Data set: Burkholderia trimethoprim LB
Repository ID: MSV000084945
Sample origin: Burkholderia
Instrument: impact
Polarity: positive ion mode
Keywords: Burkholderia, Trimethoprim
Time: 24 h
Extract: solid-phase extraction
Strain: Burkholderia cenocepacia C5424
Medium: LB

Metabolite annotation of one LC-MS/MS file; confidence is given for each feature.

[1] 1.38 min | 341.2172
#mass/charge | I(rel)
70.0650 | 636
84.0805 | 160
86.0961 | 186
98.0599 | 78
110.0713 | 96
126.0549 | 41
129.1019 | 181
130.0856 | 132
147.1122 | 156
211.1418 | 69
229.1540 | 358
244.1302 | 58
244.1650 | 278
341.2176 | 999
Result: Tentative: prolylprolyllysine (C16H28N4O4, [M+H]+), NCCCCC(NC(=O)C1CCCN1C(=O)C1CCCN1)C(=O)O, or a close isomer. Class: Polypeptides.
Peak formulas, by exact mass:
341.2176: precursor
147.1122: C6H15N2O2+ (loss of C10H14N2O2)
130.0856: C6H12NO2+
129.1019: C6H13N2O+
126.0549: C6H8NO2+
110.0713: C5H8N3+
98.0599: C5H8NO+
84.0805: C5H10N+
70.0650: C4H8N+

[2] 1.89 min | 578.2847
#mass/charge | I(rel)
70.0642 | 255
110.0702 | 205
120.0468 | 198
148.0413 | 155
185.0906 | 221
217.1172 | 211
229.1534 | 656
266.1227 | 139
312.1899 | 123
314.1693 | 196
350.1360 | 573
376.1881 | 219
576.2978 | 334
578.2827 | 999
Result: Ion C24H44N5O9S+, likely [M+H]+ of C24H43N5O9S; structure open. Class: Polypeptides.
Peak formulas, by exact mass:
578.2827: precursor
350.1360: C13H24N3O6S+
314.1693: C14H24N3O5+
312.1899: C15H26N3O4+
217.1172: C9H17N2O4+
185.0906: C8H13N2O3+
148.0413: C5H10NO2S+
120.0468: C4H10NOS+
110.0702: C5H8N3+
70.0642: C4H8N+

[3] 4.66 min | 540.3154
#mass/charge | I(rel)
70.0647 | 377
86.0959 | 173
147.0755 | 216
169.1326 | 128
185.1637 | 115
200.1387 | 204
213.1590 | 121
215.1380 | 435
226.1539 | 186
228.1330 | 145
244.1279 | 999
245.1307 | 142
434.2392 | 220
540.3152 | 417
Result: Composition C29H42N5O5+; not identified further. Another ion of the same compound would help confirm this.
Peak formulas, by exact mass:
540.3152: precursor
244.1279: C10H18N3O4+
228.1330: C10H18N3O3+
226.1539: C11H20N3O2+
215.1380: C10H19N2O3+
213.1590: C11H21N2O2+
200.1387: C9H18N3O2+
185.1637: C10H21N2O+
169.1326: C9H17N2O+
147.0755: C5H11N2O3+
86.0959: C5H12N+
70.0647: C4H8N+

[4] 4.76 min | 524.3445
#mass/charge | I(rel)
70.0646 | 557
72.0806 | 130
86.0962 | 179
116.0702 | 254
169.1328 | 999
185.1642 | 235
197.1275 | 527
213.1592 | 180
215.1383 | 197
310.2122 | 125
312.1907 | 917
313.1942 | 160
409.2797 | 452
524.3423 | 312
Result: Ion C26H46N5O6+, likely [M+H]+ of C26H45N5O6; structure open. Class: Polypeptides.
Peak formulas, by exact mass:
524.3423: precursor
409.2797: C21H37N4O4+ (loss of C5H9NO2)
215.1383: C10H19N2O3+
213.1592: C11H21N2O2+
197.1275: C10H17N2O2+
185.1642: C10H21N2O+
169.1328: C9H17N2O+
116.0702: C5H10NO2+
86.0962: C5H12N+
72.0806: C4H10N+
70.0646: C4H8N+
Structure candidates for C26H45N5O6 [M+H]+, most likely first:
CC(C)CC(NC(=O)C(N)C(C)C)C(=O)N1CCCC1C(=O)NC(C(=O)N1CCCC1C(=O)O)C(C)C: 45%
CCC(C)C(NC(=O)C(N)C(C)C)C(=O)N1CCCC1C(=O)NC(C(=O)N1CCCC1C(=O)O)C(C)C (in silico): 5%
not listed: 50%

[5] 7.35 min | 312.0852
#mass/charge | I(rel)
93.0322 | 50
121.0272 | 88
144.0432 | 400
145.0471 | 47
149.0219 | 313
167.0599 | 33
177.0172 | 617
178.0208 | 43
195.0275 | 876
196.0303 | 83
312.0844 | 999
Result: Ion C17H14NO5+, likely [M+H]+ of C17H13NO5; structure open.
Peak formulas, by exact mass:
312.0844: precursor
195.0275: C9H7O5+ (loss of C8H7N)
177.0172: C9H5O4+ (loss of C8H9NO)
149.0219: C8H5O3+ (loss of C9H9NO2)
144.0432: C9H6NO+ (loss of C8H8O4)
121.0272: C7H5O2+ (loss of C10H9NO3)
93.0322: C6H5O+

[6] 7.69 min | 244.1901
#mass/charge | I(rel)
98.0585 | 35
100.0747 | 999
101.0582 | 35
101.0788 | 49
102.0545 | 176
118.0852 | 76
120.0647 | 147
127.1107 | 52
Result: Ion C13H26NO3+, likely [M+H]+ of C13H25NO3; structure open.
Peak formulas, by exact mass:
127.1107: C8H15O+ (loss of C5H11NO2)
120.0647: C4H10NO3+ (loss of C9H16)
118.0852: C5H12NO2+ (loss of C8H14O)
102.0545: C4H8NO2+ (loss of C9H18O)
100.0747: C5H10NO+ (loss of C8H16O2)
Structure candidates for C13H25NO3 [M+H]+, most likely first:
Val-C8:0, CCCCCCCC(=O)NC(C(=O)O)C(C)C: 26%
5-(octanoylamino)pentanoic acid, CCCCCCCC(=O)NCCCCC(=O)O (in silico): 5%
not listed: 69%

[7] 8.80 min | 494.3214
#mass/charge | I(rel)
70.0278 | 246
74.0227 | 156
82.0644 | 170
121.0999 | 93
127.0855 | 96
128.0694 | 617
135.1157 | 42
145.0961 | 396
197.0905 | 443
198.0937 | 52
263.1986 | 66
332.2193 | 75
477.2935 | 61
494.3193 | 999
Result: Ion formula probably C26H44N3O6+.
Peak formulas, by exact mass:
494.3193: precursor
477.2935: C26H41N2O6+ (loss of NH3)
332.2193: C20H30NO3+ (loss of C6H14N2O3)
263.1986: C17H27O2+
197.0905: C9H13N2O3+
145.0961: C6H13N2O2+
135.1157: C10H15+
128.0694: C6H10NO2+
127.0855: C6H11N2O+
121.0999: C9H13+
82.0644: C5H8N+
74.0227: C2H4NO2+
70.0278: C3H4NO+

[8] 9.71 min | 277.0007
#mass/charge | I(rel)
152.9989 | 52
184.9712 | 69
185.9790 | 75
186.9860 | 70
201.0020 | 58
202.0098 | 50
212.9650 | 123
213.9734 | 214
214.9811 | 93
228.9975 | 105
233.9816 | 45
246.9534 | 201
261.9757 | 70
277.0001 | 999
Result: Ion C10H13O3S3+, likely [M+H]+ of C10H12O3S3; structure open.
Peak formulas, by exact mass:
277.0001: precursor
261.9757: C9H10O3S3+•
246.9534: C8H7O3S3+ (loss of C2H6)
233.9816: C8H10O2S3+•
228.9975: C9H9O3S2+ (loss of CH4S)
214.9811: C8H7O3S2+ (loss of C2H6S)
213.9734: C8H6O3S2+•
212.9650: C8H5O3S2+ (loss of C2H8S)
202.0098: C8H10O2S2+•
201.0020: C8H9O2S2+ (loss of C2H4OS)
186.9860: C7H7O2S2+ (loss of C3H6OS)
185.9790: C7H6O2S2+•
184.9712: C7H5O2S2+ (loss of C3H8OS)
152.9989: C7H5O2S+ (loss of C3H8OS2)
